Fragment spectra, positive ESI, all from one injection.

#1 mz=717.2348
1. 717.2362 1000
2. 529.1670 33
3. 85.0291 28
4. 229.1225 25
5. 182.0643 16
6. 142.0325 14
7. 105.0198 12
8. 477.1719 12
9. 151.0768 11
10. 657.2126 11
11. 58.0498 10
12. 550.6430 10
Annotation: No confident match or formula. CE 27.5.

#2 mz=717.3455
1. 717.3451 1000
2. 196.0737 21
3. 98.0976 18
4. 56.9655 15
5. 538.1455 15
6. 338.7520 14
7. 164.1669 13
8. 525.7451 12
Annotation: No confident match or formula. CE 27.5.

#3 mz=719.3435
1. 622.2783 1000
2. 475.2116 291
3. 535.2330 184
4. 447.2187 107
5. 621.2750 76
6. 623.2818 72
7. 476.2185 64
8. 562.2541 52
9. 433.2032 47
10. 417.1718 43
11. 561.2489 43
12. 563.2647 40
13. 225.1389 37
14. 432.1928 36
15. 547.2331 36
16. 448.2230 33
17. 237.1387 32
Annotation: Not annotated. CE 27.5.

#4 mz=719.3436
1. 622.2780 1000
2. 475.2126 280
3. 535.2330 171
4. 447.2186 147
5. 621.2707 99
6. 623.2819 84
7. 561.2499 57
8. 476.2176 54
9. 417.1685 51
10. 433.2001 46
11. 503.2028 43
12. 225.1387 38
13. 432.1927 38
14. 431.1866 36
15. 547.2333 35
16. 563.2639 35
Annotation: Unknown. CE 27.5.

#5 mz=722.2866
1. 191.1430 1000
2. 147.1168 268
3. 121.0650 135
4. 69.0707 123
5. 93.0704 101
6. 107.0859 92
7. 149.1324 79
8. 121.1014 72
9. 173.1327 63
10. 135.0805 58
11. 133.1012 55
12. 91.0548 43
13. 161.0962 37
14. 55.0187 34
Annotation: Ion formula probably C31H48NO18+. Confidence 0.58. CE 27.5.
Annotated peaks: m/z 69.0707 C5H9+; m/z 91.0548 C7H7+; m/z 93.0704 C7H9+; m/z 107.0859 C8H11+; m/z 121.0650 C8H9O+; m/z 121.1014 C9H13+; m/z 133.1012 C10H13+; m/z 135.0805 C9H11O+; m/z 147.1168 C11H15+; m/z 149.1324 C11H17+; m/z 173.1327 C13H17+; m/z 191.1430 C13H19O+

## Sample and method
Organism listed for the study: Leonurus japonicus
Mass spectrometer: Q Exactive
Project: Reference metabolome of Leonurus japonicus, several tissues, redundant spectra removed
